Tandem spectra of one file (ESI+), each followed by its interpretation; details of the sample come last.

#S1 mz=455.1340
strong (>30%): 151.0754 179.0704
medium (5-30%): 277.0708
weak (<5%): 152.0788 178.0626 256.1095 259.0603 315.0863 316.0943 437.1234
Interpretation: Fragments: 277.0708 C14H13O6+, 179.0704 C10H11O3+, 151.0754 C9H11O2+. Ion formula C24H23O9+; adduct and structure open. (p = 0.99). tR 46.3 min.

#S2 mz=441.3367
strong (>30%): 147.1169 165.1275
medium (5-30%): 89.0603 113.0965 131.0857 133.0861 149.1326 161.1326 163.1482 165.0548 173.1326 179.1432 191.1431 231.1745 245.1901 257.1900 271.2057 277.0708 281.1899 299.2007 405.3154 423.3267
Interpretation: Ion formula C29H45O3+; adduct and structure open. (p = 0.99). tR 45.4 min.

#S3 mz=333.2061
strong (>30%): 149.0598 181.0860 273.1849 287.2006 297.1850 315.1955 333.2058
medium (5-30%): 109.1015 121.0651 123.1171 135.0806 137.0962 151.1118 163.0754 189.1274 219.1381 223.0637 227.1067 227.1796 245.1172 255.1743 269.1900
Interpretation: Ion formula C20H29O4+; adduct and structure open. (p = 1.00). tR 45.1 min.

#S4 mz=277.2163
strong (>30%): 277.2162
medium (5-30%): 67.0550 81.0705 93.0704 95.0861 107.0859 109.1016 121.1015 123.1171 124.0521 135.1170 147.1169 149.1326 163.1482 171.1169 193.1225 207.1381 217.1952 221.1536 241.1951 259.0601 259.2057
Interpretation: Main product ions: 259.2057 C18H27O+, 207.1381 C13H19O2+, 123.1171 C9H15+. Ion formula C18H29O2+; adduct and structure open. May be an in-source fragment. (p = 1.00). tR 44.8 min.

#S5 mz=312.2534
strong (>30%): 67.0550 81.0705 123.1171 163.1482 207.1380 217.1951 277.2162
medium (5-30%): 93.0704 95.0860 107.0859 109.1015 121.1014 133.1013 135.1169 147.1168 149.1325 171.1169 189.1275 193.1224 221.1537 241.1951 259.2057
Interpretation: Level 3: related to the [M+NH4]+ ion of 2-(7-hydroxy-6-methyloctyl)-2H-furan-5-one, CC(O)C(C)CCCCCC1C=CC(=O)O1, with +C5H8 (+68.0626 Da). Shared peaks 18, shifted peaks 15. Ion C18H34NO3+, neutral C18H30O3. The formula is firmer than the structure. tR 44.8 min.

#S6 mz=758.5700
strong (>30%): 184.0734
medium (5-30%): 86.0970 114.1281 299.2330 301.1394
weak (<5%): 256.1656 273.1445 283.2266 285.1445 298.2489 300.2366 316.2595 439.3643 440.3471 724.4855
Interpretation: Lipid: PC 34:2 (C42H80NO8P, [M+H]+). tR 46.2 min.

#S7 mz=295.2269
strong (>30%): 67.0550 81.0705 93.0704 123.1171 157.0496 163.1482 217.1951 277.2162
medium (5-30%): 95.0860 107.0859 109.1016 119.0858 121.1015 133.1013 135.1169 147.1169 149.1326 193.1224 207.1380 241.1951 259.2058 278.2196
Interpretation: Assigned ions: 277.2162 C18H29O2+, 163.1482 C12H19+, 123.1171 C9H15+, 93.0704 C7H9+, 81.0705 C6H9+, 67.0550 C5H7+. Ion formula C18H31O3+; adduct and structure open. (p = 1.00). tR 45.1 min.

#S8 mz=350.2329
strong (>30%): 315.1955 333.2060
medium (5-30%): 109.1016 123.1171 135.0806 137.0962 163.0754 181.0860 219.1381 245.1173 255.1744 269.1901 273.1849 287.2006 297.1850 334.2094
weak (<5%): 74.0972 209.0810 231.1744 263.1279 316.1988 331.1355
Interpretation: Fragments: 333.2060 C20H29O4+, 315.1955 C20H27O3+, 297.1850 C20H25O2+, 273.1849 C18H25O2+. Likely formula C20H28O4 ([M+NH4]+, ion C20H32NO4+). (p = 0.99). tR 45.4 min.

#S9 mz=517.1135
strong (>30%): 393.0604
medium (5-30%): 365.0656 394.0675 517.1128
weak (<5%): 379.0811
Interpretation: Likely formula C28H20O10 ([M+H]+, ion C28H21O10+). (p = 0.97). tR 44.8 min.

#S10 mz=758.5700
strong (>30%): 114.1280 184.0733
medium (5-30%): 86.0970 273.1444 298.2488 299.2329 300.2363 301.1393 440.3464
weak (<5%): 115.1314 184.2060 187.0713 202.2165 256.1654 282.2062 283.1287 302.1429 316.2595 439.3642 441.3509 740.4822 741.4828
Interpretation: Level 3: PC 34:2 | C42H80NO8P | [M+H]+. tR 45.9 min.

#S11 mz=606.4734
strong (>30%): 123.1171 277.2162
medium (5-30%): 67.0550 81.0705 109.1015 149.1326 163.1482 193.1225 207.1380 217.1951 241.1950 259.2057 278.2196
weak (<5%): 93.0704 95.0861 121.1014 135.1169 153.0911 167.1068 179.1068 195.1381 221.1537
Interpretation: Best ion formula, uncertain: C36H64NO6+. This ion alone may not settle the call. (p = 0.90). tR 45.0 min.

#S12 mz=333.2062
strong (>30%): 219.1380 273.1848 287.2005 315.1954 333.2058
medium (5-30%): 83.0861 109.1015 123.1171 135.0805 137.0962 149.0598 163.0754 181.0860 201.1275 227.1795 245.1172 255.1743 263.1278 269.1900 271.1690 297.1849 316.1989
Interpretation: Main product ions: 315.1954 C20H27O3+, 287.2005 C19H27O2+, 219.1380 C14H19O2+. Ion formula C20H29O4+; adduct and structure open. (p = 1.00). tR 45.6 min.

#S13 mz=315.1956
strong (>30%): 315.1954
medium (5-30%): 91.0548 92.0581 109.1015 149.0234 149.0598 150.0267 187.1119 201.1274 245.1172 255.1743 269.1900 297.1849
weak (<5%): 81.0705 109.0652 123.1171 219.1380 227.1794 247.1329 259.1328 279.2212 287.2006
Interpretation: Assigned ions: 297.1849 C20H25O2+, 91.0548 C7H7+. Ion formula C20H27O3+; adduct and structure open. (p = 1.00). tR 45.5 min.

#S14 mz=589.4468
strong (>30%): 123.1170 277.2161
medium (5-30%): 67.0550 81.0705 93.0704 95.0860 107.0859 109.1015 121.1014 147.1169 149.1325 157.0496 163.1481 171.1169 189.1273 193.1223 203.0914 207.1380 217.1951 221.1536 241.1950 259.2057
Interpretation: Ion formula C36H61O6+; adduct and structure open. (p = 1.00). tR 45.1 min.

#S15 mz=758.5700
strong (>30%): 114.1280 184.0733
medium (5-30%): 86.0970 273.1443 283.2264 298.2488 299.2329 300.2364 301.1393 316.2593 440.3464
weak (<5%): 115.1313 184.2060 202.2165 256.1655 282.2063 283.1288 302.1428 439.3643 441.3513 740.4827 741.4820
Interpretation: Fragment formulas: 184.0733 C5H15NO4P+, 114.1280 C7H16N+, 86.0970 C5H12N+. Level 3: PC 34:2 | C42H80NO8P | [M+H]+. Sum composition; the individual chains are not resolved. tR 45.3 min.

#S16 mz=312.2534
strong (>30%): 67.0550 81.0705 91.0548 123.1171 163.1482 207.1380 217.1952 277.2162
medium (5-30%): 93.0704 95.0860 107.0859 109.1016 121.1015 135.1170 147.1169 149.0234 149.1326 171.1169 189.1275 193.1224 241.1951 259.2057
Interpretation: Level 3: related to the [M+NH4]+ ion of 2-(7-hydroxy-6-methyloctyl)-2H-furan-5-one, CC(O)C(C)CCCCCC1C=CC(=O)O1, with +C5H8 (+68.0626 Da). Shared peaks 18, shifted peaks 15. So [M+NH4]+ of C18H30O3. The scaffold is a hypothesis. tR 45.4 min.

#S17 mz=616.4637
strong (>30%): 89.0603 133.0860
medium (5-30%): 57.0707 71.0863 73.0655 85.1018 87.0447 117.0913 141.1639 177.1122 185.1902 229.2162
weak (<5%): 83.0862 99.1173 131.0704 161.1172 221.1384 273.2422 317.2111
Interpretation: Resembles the [M+NH4]+ spectrum of Polidocanol (CCCCCCCCCCCCOCCOCCOCCOCCOCCOCCOCCOCCOCCO, m/z 600.4681); the precursor differs by +O. (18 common, 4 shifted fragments) So [M+NH4]+ of C30H62O11. Likely change: an extra oxygen (hydroxylated or oxidized form). Treat the relationship as a lead only. tR 46.3 min.

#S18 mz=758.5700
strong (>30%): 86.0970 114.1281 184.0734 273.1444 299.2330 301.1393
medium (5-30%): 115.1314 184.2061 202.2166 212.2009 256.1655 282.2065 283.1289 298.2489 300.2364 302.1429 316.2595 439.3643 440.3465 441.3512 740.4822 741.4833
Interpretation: Main product ions: 441.3512 C26H50O3P+, 282.2065 C16H28NO3+, 202.2166 C12H28NO+, 184.0734 C5H15NO4P+, 114.1281 C7H16N+, 86.0970 C5H12N+. phosphatidylcholine; PC 34:2; C42H80NO8P; [M+H]+. tR 45.6 min.

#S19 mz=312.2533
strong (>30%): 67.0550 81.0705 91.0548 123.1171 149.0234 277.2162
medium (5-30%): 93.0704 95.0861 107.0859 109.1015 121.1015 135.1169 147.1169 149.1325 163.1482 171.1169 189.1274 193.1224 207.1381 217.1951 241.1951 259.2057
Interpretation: Peaks explained: 277.2162 C18H29O2+, 217.1951 C16H25+, 123.1171 C9H15+, 91.0548 C7H7+, 81.0705 C6H9+, 67.0550 C5H7+. Ion formula C18H34NO3+; adduct and structure open. (p = 1.00). tR 46.2 min.

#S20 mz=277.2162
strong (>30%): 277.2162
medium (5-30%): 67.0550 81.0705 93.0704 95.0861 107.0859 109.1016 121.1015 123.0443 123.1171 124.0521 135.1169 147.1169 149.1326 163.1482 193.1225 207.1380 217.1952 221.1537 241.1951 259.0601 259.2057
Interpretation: Peaks explained: 259.2057 C18H27O+, 217.1952 C16H25+, 207.1380 C13H19O2+, 123.1171 C9H15+. Ion formula C18H29O2+; adduct and structure open. May be an in-source fragment. (p = 1.00). tR 45.1 min.

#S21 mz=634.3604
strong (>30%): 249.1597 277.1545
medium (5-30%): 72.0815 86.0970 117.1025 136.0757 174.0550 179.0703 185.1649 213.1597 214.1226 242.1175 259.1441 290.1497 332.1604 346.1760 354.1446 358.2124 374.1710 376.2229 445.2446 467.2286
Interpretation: Fragment formulas: 242.1175 C15H16NO2+, 213.1597 C11H21N2O2+, 179.0703 C10H11O3+, 136.0757 C8H10NO+, 86.0970 C5H12N+, 72.0815 C4H10N+. Likely formula C35H47N5O6 ([M+H]+, ion C35H48N5O6+). Likely class: Carboxylic acids and derivatives. (p = 0.92). tR 46.1 min.

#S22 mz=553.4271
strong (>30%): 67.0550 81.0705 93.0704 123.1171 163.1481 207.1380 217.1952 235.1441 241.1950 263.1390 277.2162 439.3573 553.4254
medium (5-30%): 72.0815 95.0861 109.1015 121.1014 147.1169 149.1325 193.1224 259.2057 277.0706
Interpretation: Ion formula C36H57O4+; adduct and structure open. (p = 0.97). tR 45.0 min.

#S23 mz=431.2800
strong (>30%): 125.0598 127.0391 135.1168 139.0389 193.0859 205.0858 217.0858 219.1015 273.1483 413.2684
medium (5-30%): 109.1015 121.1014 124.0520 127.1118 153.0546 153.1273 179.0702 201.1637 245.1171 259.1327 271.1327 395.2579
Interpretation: Ion formula C26H39O5+; adduct and structure open. (p = 0.99). tR 45.9 min.

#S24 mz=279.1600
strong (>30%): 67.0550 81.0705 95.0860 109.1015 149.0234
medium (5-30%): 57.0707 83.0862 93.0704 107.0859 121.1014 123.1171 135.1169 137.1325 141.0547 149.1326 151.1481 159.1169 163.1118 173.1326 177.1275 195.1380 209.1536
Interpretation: Likely formula C16H22O4 ([M+H]+, ion C16H23O4+). (p = 0.97). tR 46.4 min.

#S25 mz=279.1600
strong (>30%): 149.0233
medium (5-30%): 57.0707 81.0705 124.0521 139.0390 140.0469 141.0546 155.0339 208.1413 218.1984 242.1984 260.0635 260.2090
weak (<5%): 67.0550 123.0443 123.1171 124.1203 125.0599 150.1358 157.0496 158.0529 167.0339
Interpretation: Ion formula C16H23O4+; adduct and structure open. Likely class: Benzene and substituted derivatives. (p = 0.98). tR 45.6 min.
Structure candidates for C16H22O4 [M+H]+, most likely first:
  0.10 Dibutyl phthalate, CCCCOC(=O)c1ccccc1C(=O)OCCCC
  0.06 Diisobutyl phthalate, CC(C)COC(=O)c1ccccc1C(=O)OCC(C)C
  0.03 Octyl hydrogen phthalate, CCCCCCCCOC(=O)c1ccccc1C(=O)O
  0.81 other

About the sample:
Sample origin: Aspergillus nidulans
Mass spectrometer: Q Exactive
Preparation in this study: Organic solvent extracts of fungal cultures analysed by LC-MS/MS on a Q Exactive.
Genotype: rpdA knockdown
Extract: organic solvent extract
Strain: FGSC A4
Data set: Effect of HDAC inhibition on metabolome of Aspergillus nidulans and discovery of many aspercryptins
